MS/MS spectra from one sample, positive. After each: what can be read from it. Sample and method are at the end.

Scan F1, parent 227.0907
High (> 20 %): m/z 114.0912	123.0804 [C8H11O+]	155.0702 [C8H11O3+ loss of C3H4O2]	167.0701 [C9H11O3+ loss of C2H4O2]	181.0491 [C9H9O4+ loss of C2H6O]	209.0806 [C11H13O4+ loss of H2O]
Mid (5–20 %): m/z 69.0704 [C5H9+]	87.0444 [C4H7O2+]	93.0703 [C7H9+]	100.1123	107.0858 [C8H11+]	109.1011 [C8H13+]	127.0750 [C7H11O2+]	149.1329	163.9401	167.0338 [C8H7O4+ loss of C3H8O]	191.0706 [C11H11O3+ loss of 2 H2O]	210.0836
Interpretation: Ion C11H15O5+, likely [M+H]+ of C11H14O5; structure open. (p = 0.97). RT = 440 s

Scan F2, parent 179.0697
High (> 20 %): m/z 133.0645 [C9H9O+ loss of CH2O2]	149.0592 [C9H9O2+ loss of CH2O]
Mid (5–20 %): m/z 89.0600	105.0334 [C7H5O+ loss of C3H6O2]	107.0704	121.0646 [C8H9O+ loss of C2H2O2]	150.0262	163.1321
Low (≤ 5 %): m/z 105.0701 [C8H9+ loss of C2H2O3]	150.0626	151.0280	161.0590 [C10H9O2+ loss of H2O]
Interpretation: Ion C10H11O3+, likely [M+H]+ of C10H10O3; structure open. (p = 0.87). RT = 440 s

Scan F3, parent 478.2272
High (> 20 %): m/z 69.0340 [C4H5O+]	85.0288 [C4H5O2+]	87.0444 [C4H7O2+]	97.0286 [C5H5O2+]	107.0492 [C7H7O+]	115.0389 [C5H7O3+]	133.0496 [C5H9O4+]	149.0595 [C9H9O2+]	149.0953 [C10H13O+]	203.0706 [C12H11O3+]
Mid (5–20 %): m/z 127.0389 [C6H7O3+]	131.0492 [C9H7O+]	145.0492 [C6H9O4+]	173.0598 [C11H9O2+]	173.0959 [C12H13O+]	215.1064 [C14H15O2+]	233.0812 [C13H13O4+]	245.1168 [C15H17O3+]
Interpretation: Level 2: C21H32O11 | [M+NH4]+ | CC(CCc1ccc(O)cc1)OC1OC(COC2OCC(O)(CO)C2O)C(O)C(O)C1O Isomers are not excluded. Compound class: Lipids and lipid-like molecules / Fatty Acyls. RT = 442 s

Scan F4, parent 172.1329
High (> 20 %): m/z 67.0549 [C5H7+]	69.0703 [C5H9+]	95.0857 [C7H11+ loss of C2H7NO2]	109.1012 [C8H13+ loss of CH5NO2]	130.9661	155.1063 [C9H15O2+ loss of NH3]
Mid (5–20 %): m/z 81.0704 [C6H9+ loss of C3H9NO2]	83.0860 [C6H11+ loss of C3H7NO2]	93.0702 [C7H9+ loss of C2H9NO2]	111.0806 [C7H11O+ loss of C2H7NO]	113.9639	126.9718	131.9300	131.9509	132.0038	135.1169	148.9774	150.0138
Interpretation: Ion C9H18NO2+, likely [M+NH4]+ of C9H14O2; structure open. (p = 0.90). RT = 449 s

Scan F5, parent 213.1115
High (> 20 %): m/z 107.0493 [C7H7O+]	163.0745 [C10H11O2+ loss of CH6O2]	167.0699 [C9H11O3+ loss of C2H6O]	195.1017 [C11H15O3+ loss of H2O]
Mid (5–20 %): m/z 81.0702 [C6H9+]	83.0857 [C6H11+]	89.0598 [C4H9O2+]	95.0857 [C7H11+]	109.1014 [C8H13+]	135.0803 [C9H11O+ loss of C2H6O3]	135.1173 [C10H15+ loss of CH2O4]	139.0024	141.0007	213.1118 [C11H17O4+ precursor]
Low (≤ 5 %): m/z 111.0807 [C7H11O+]	121.1016 [C9H13+ loss of C2H4O4]	177.1272	195.1210
Interpretation: Ion C11H17O4+, likely [M+H]+ of C11H16O4; structure open. Likely class: Phenols. (p = 0.98). RT = 452 s.
Ranked candidates for C11H16O4 [M+H]+: 4-(3-hydroxypropyl)-2,6-dimethoxyphenol, COc1cc(CCCO)cc(OC)c1O, p=0.38; other, p=0.62

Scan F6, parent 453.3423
High (> 20 %): m/z 209.1638 [C12H21N2O+]	322.2469 [C18H32N3O2+]	435.3325 [C24H43N4O3+ loss of H2O]	453.3431 [C24H45N4O4+ precursor]
Mid (5–20 %): m/z 114.0914 [C6H12NO+]	226.1908 [C12H24N3O+]	228.1597 [C12H22NO3+]	323.2517	340.2597 [C18H34N3O3+]	436.3347
Interpretation: Ion formula C24H45N4O4+; adduct and structure open. Likely class: Lactams. (p = 0.98). RT = 452 s

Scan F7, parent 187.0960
High (> 20 %): m/z 67.0547 [C5H7+]	81.0704 [C6H9+]	83.0496 [C5H7O+]	93.0701 [C7H9+ loss of C2H6O4]	95.0858 [C7H11+ loss of C2H4O4]	101.0599 [C5H9O2+ loss of C4H6O2]	101.9647	107.0854 [C8H11+ loss of CH4O4]	109.1014 [C8H13+ loss of CH2O4]	111.0442 [C6H7O2+ loss of C3H8O2]	113.9641	117.9594	119.9753	123.0806 [C8H11O+ loss of CH2O2 + H2O]	123.1170	153.0912	163.9404	187.0957 [C9H15O4+ precursor]
Interpretation: Ion formula C9H15O4+; adduct and structure open. (p = 0.99). RT = 455 s

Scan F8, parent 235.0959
High (> 20 %): m/z 145.0643 [C10H9O+ loss of C3H6O3]	155.0702 [C8H11O3+ loss of C5H4O]	159.0646 [C7H11O4+ loss of C6H4]	171.0798 [C12H11O+ loss of CH2O2 + H2O]	173.0807	173.0962 [C12H13O+ loss of CH2O3]	175.0384 [C10H7O3+ loss of C3H8O]	189.0909 [C12H13O2+ loss of CH2O2]	207.0312	217.0859 [C13H13O3+ loss of H2O]	217.1072	235.0957 [C13H15O4+ precursor]
Mid (5–20 %): m/z 69.0703 [C5H9+]	101.0599 [C5H9O2+]	107.0494 [C7H7O+]	111.0445 [C6H7O2+]	111.1171	113.9637
Interpretation: Ion C13H15O4+, likely [M+H]+ of C13H14O4; structure open. (p = 0.92). RT = 456 s

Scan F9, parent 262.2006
High (> 20 %): m/z 109.1012 [C8H13+]	127.1115 [C8H15O+]	151.1113 [C10H15O+]	191.1423 [C13H19O+ loss of H9NO3]	209.1529 [C13H21O2+ loss of 2 H2O + NH3]	227.1635 [C13H23O3+ loss of H2O + NH3]
Mid (5–20 %): m/z 99.0444 [C5H7O2+]	99.0806 [C6H11O+]	123.0804 [C8H11O+]	133.1009 [C10H13+]	149.1322 [C11H17+]	169.1219 [C10H17O2+ loss of C3H11NO2]	173.1314 [C13H17+ loss of H11NO4]	210.1568
Low (≤ 5 %): m/z 93.0702 [C7H9+]	167.1427 [C11H19O+ loss of C2H9NO3]
Interpretation: Ion C13H28NO4+, likely [M+NH4]+ of C13H24O4; structure open. (p = 0.98). RT = 457 s.
Ranked candidates for C13H24O4 [M+NH4]+: CC(=O)CCC(O)C1(C)CCC(C(C)(C)O)O1, p=0.11; other, p=0.89

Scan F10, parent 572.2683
High (> 20 %): m/z 163.0751 [C10H11O2+]	167.0700 [C9H11O3+]	193.0856 [C11H13O3+]
Mid (5–20 %): m/z 151.0752 [C9H11O2+]	161.0594 [C10H9O2+]	181.0854 [C10H13O3+]	233.1171 [C14H17O3+]	249.1114 [C14H17O4+]	250.1149	355.1519
Low (≤ 5 %): m/z 131.0493 [C9H7O+]	168.0735	177.0906 [C11H13O2+]	179.0701 [C10H11O3+]	187.0752 [C12H11O2+]	219.1010 [C13H15O3+]	237.1116 [C13H17O4+]
Interpretation: Ion C27H42NO12+, likely [M+NH4]+ of C27H38O12; structure open. (p = 0.99). RT = 457 s.
Ranked candidates for C27H38O12 [M+NH4]+: Ssioriside, COc1cc(CC(CO)C(COC2OCC(O)C(O)C2O)Cc2cc(OC)c(O)c(OC)c2)cc(OC)c1O, p=0.44; other, p=0.56

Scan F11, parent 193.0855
High (> 20 %): m/z 105.0699 [C8H9+ loss of C3H4O3]	133.0645 [C9H9O+ loss of C2H4O2]	161.0592 [C10H9O2+ loss of CH4O]
Mid (5–20 %): m/z 59.0498 [C3H7O+]	115.0544 [C9H7+ loss of C2H6O3]	119.0492 [C8H7O+ loss of C3H6O2]	129.0180	139.0024	162.0632	164.9840	193.0857 [C11H13O3+ precursor]
Interpretation: Ion formula C11H13O3+; adduct and structure open. Likely class: Phenols. (p = 1.00). RT = 457 s

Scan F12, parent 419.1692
High (> 20 %): m/z 108.0446	145.0644 [C10H9O+]	167.0696 [C9H11O3+]	173.0591 [C11H9O2+]	190.0624 [C11H10O3+•]	205.0854 [C12H13O3+]	217.0854 [C13H13O3+]	330.1075
Mid (5–20 %): m/z 81.0340	117.0703 [C9H9+]	149.0231	203.0693 [C12H11O3+]	206.0899	219.1012	235.0986	247.0977	315.0856 [C17H15O6+]	331.1132
Interpretation: Tentative: syringaresinol (C22H26O8, [M+H]+), c1(O)c(OC)cc(C2OCC3C(c4cc(OC)c(O)c(OC)c4)OCC23)cc1OC, or a close isomer. Compound class: Lignans, neolignans and related compounds > Furanoid lignans. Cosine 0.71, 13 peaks. RT = 462 s

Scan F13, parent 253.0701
High (> 20 %): m/z 161.0596 [C10H9O2+ loss of C2H4O4]	163.0389 [C9H7O3+ loss of C3H6O3]	189.0539 [C11H9O3+ loss of CH2O2 + H2O]	191.0339 [C10H7O4+ loss of C2H6O2]	193.0501 [C10H9O4+ loss of C2H4O2]	205.0489 [C11H9O4+ loss of CH4O2]	217.0487 [C12H9O4+ loss of 2 H2O]	235.0587 [C12H11O5+ loss of H2O]
Mid (5–20 %): m/z 59.0497 [C3H7O+]	101.0600 [C5H9O2+]	113.9638	125.0594 [C7H9O2+]	148.8218	150.0279	175.0759 [C11H11O2+ loss of CH2O4]	177.0542 [C10H9O3+ loss of C2H4O3]	235.1685
Low (≤ 5 %): m/z 123.0437 [C7H7O2+]
Interpretation: Ion C12H13O6+, likely [M+H]+ of C12H12O6; structure open. (p = 0.96). RT = 463 s.
Ranked candidates for C12H12O6 [M+H]+: Desmethyldiaportinol, O=c1oc(CC(O)CO)cc2cc(O)cc(O)c12, p=0.10; other, p=0.90

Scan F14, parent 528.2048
High (> 20 %): m/z 181.0491 [C9H9O4+]
Mid (5–20 %): m/z 229.0492 [C13H9O4+]	325.0889	417.0586	463.0652	464.0685
Low (≤ 5 %): m/z 151.0387 [C8H7O3+]	182.0535	199.0597 [C9H11O5+]
Interpretation: Ion C24H34NO12+, likely [M+NH4]+ of C24H30O12; structure open. Likely class: Tannins. (p = 0.91). RT = 464 s

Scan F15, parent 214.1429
High (> 20 %): m/z 168.1380 [C10H18NO+ loss of CH2O2]	196.1327 [C11H18NO2+ loss of H2O]
Mid (5–20 %): m/z 95.0494 [C6H7O+]	95.0860 [C7H11+]	109.1014 [C8H13+]	127.1112 [C8H15O+ loss of C3H5NO2]	131.9297	141.0002	214.1431 [C11H20NO3+ precursor]
Interpretation: Ion formula C11H20NO3+; adduct and structure open. (p = 1.00). RT = 465 s

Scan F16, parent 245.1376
High (> 20 %): m/z 83.0496 [C5H7O+]	97.1016 [C7H13+]	101.0598 [C5H9O2+]	111.0442 [C6H7O2+]	125.0963 [C8H13O+]	129.0548 [C6H9O3+]	169.0863 [C9H13O3+ loss of C3H8O2]	245.1367 [C12H21O5+ precursor]
Mid (5–20 %): m/z 55.0550 [C4H7+]	83.0861 [C6H11+]	93.0701 [C7H9+]	95.0858 [C7H11+]	107.0854 [C8H11+]	123.0803 [C8H11O+]	141.0547 [C7H9O3+]	141.0908 [C8H13O2+]	171.1013 [C9H15O3+ loss of C3H6O2]	187.0959 [C9H15O4+ loss of C3H6O]
Interpretation: Ion formula C12H21O5+; adduct and structure open. (p = 0.99). RT = 465 s

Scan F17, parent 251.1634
High (> 20 %): m/z 59.0498 [C3H7O+]	81.0703 [C6H9+]	93.0702 [C7H9+]	107.0857 [C8H11+]	119.0857 [C9H11+]	135.1166 [C10H15+]	145.1009 [C11H13+]	149.0231
Mid (5–20 %): m/z 79.0548 [C6H7+]	95.0858 [C7H11+]	101.0600 [C5H9O2+]	109.1011 [C8H13+]	121.1010 [C9H13+]	133.1012 [C10H13+]	137.0961 [C9H13O+]	163.1114 [C11H15O+ loss of C4H8O2]	181.1222 [C11H17O2+ loss of C4H6O]	233.1525 [C15H21O2+ loss of H2O]
Interpretation: Ion C15H23O3+, likely [M+H]+ of C15H22O3; structure open. (p = 0.94). RT = 466 s

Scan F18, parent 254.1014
High (> 20 %): m/z 175.0385 [C10H7O3+ loss of C2H9NO2]	219.0645 [C12H11O4+ loss of H2O + NH3]	237.0750 [C12H13O5+ loss of NH3]
Mid (5–20 %): m/z 107.0856 [C8H11+]	109.1012 [C8H13+]	121.1011 [C9H13+]	147.1164 [C11H15+]	159.0432 [C10H7O2+ loss of C2H9NO3]	173.0593 [C11H9O2+ loss of CH7NO3]	176.0420	191.0688	201.0539 [C12H9O3+ loss of 2 H2O + NH3]	220.0679
Low (≤ 5 %): m/z 135.1164 [C10H15+]	163.0384 [C9H7O3+ loss of C3H9NO2]	175.1477
Interpretation: Ion C12H16NO5+, likely [M+NH4]+ of C12H12O5; structure open. (p = 1.00). RT = 469 s

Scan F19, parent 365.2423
High (> 20 %): m/z 304.1899 [C18H26NO3+ loss of C2H7NO]	365.2420 [C20H33N2O4+ precursor]
Mid (5–20 %): m/z 305.1933
Interpretation: Ion C20H33N2O4+, likely [M+H]+ of C20H32N2O4; structure open. (p = 0.81). RT = 469 s

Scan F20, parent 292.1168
High (> 20 %): m/z 124.0392 [C6H6NO2+]	158.0450 [C6H8NO4+]	220.0607 [C11H10NO4+ loss of C4H8O]	274.1075 [C15H16NO4+ loss of H2O]
Mid (5–20 %): m/z 71.0496 [C4H7O+]	93.0705 [C7H9+]	95.0857 [C7H11+]	106.8556	107.0856 [C8H11+]	109.1012 [C8H13+]	119.0860 [C9H11+]	133.1008 [C10H13+]	135.0806 [C9H11O+]	190.0861 [C11H12NO2+]	194.0446 [C9H8NO4+ loss of C6H10O]	236.0043	236.0891	292.1177 [C15H18NO5+ precursor]
Interpretation: Tentative composition C15H18NO5+. (p = 0.86). RT = 470 s

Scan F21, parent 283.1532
High (> 20 %): m/z 131.0851 [C10H11+]	173.1323 [C13H17+]	189.1268 [C13H17O+ loss of C2H6O4]	207.1377 [C13H19O2+ loss of C2H4O3]	219.1373 [C14H19O2+ loss of CH2O2 + H2O]
Mid (5–20 %): m/z 95.0856 [C7H11+]	99.0439 [C5H7O2+]	114.0912	117.0698 [C9H9+]	135.1160 [C10H15+]	145.1009 [C11H13+]	161.0966 [C11H13O+]	171.1161 [C13H15+]	201.1266 [C14H17O+ loss of CH6O4]	222.1932	250.0290
Low (≤ 5 %): m/z 149.0597 [C9H9O2+]	177.0913 [C11H13O2+]
Interpretation: Ion C15H23O5+, likely [M+H]+ of C15H22O5; structure open. (p = 0.92). RT = 474 s

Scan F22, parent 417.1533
High (> 20 %): m/z 167.0698 [C9H11O3+]	173.0593 [C11H9O2+]	181.0491 [C9H9O4+]	233.0802 [C13H13O4+]
Mid (5–20 %): m/z 145.0648 [C10H9O+]	168.0738	205.0858 [C12H13O3+]	329.2304	387.1444 [C21H23O7+ loss of CH2O]
Interpretation: Ion formula C22H25O8+; adduct and structure open. Likely class: Furanoid lignans. (p = 0.99). RT = 476 s.
Ranked candidates for C22H26O9 [M+H-H2O]+: Ciwujiatone, COc1cc(C(=O)C2COC(c3cc(OC)c(O)c(OC)c3)C2CO)cc(OC)c1O, p=0.34; other, p=0.66

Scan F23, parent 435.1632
High (> 20 %): m/z 167.0698 [C9H11O3+]	181.0490 [C9H9O4+]	233.0801 [C13H13O4+]	273.0752 [C15H13O5+]
Mid (5–20 %): m/z 107.0491 [C7H7O+]	168.0741	182.0529	187.0753 [C12H11O2+]	201.0547 [C12H9O3+]	205.0857 [C12H13O3+]	221.0798 [C12H13O4+]	263.0921 [C14H15O5+]	274.0784	417.1555 [C22H25O8+ loss of H2O]
Interpretation: Ion C22H27O9+, likely [M+H]+ of C22H26O9; structure open. Likely class: Furanoid lignans. (p = 0.98). RT = 476 s.
Ranked candidates for C22H26O9 [M+H]+: Ciwujiatone, COc1cc(C(=O)C2COC(c3cc(OC)c(O)c(OC)c3)C2CO)cc(OC)c1O, p=0.43; other, p=0.57

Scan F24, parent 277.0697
High (> 20 %): m/z 175.0384 [C10H7O3+]	259.0593 [C14H11O5+ loss of H2O]	277.0696 [C14H13O6+ precursor]
Mid (5–20 %): m/z 157.0490 [C7H9O4+]	189.0543 [C11H9O3+ loss of C3H4O3]	217.0488 [C12H9O4+ loss of C2H4O2]	219.0276 [C11H7O5+ loss of C3H6O]	231.0643 [C13H11O4+ loss of CH2O2]	260.0625
Low (≤ 5 %): m/z 115.0387 [C5H7O3+]
Interpretation: Ion formula C14H13O6+; adduct and structure open. (p = 1.00). RT = 478 s

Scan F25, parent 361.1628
High (> 20 %): m/z 151.0753 [C9H11O2+]	161.0599 [C10H9O2+]	163.0746 [C10H11O2+]	167.0699 [C9H11O3+]	181.0854 [C10H13O3+]	189.0903 [C12H13O2+]	285.1101
Mid (5–20 %): m/z 107.0495 [C7H7O+]	121.0650 [C8H9O+]	129.0695 [C10H9+]	137.0597 [C8H9O2+]	157.0648 [C11H9O+]	165.0912 [C10H13O2+]	225.0912 [C15H13O2+]	253.0843	257.1168 [C16H17O3+]	283.1328 [C18H19O3+ loss of C2H6O3]	315.1215 [C18H19O5+ loss of C2H6O]
Interpretation: Ion formula C20H25O6+; adduct and structure open. (p = 1.00). RT = 479 s

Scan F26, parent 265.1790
High (> 20 %): m/z 121.0647 [C8H9O+]	187.1113 [C13H15O+ loss of C3H10O2]
Mid (5–20 %): m/z 97.0652 [C6H9O+]	122.0716	147.0803 [C10H11O+]	159.0805	173.0959	188.1146	205.1213 [C13H17O2+ loss of C3H8O]
Interpretation: Ion formula C16H25O3+; adduct and structure open. (p = 0.96). RT = 481 s

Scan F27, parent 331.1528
High (> 20 %): m/z 91.0545 [C7H7+]	98.9845	137.0594 [C8H9O2+]	149.0225 [C8H5O3+]	149.0596 [C9H9O2+]	151.0750 [C9H11O2+]	163.0748 [C10H11O2+]	189.0901 [C12H13O2+]	227.1060 [C15H15O2+]	255.1007 [C16H15O3+ loss of C3H8O2]	285.1109 [C17H17O4+ loss of C2H6O]
Mid (5–20 %): m/z 72.0813	114.0914	195.0805 [C14H11O+]	223.0748	253.0847 [C16H13O3+ loss of C3H10O2]	253.1220 [C17H17O2+ loss of C2H6O3]	287.1270 [C17H19O4+ loss of C2H4O]
Interpretation: Ion C19H23O5+, likely [M+H]+ of C19H22O5; structure open. (p = 0.94). RT = 482 s

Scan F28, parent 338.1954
High (> 20 %): m/z 149.0228 [C8H5O3+]	175.0385 [C10H7O3+]	192.0652 [C10H10NO3+]	218.0805	241.1212 [C16H17O2+ loss of C2H11NO3]	302.1739 [C18H24NO3+ loss of 2 H2O]	320.1846 [C18H26NO4+ loss of H2O]
Mid (5–20 %): m/z 127.1115 [C8H15O+]	187.0749	199.0749	213.1270 [C15H17O+]	223.1113 [C16H15O+]	259.1327 [C16H19O3+ loss of C2H9NO2]	277.0685	303.1765
Low (≤ 5 %): m/z 176.0416	278.0739	284.1645 [C18H22NO2+ loss of 3 H2O]
Interpretation: Ion C18H28NO5+, likely [M+H]+ of C18H27NO5; structure open. (p = 0.94). RT = 482 s

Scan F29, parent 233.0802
High (> 20 %): m/z 191.0697 [C11H11O3+ loss of C2H2O]	233.0802 [C13H13O4+ precursor]
Mid (5–20 %): m/z 155.0699	173.0807	217.1068
Low (≤ 5 %): m/z 95.0855	192.0741
Interpretation: Ion C13H13O4+, likely [M+H]+ of C13H12O4; structure open. (p = 0.97). RT = 484 s

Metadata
Listed for the study as a whole: Bacteria, Fungi
Instrument: Q Exactive Plus
Material: building material coupon swab
Setting: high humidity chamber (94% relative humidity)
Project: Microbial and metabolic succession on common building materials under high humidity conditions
Tags: metabolomics, built environment
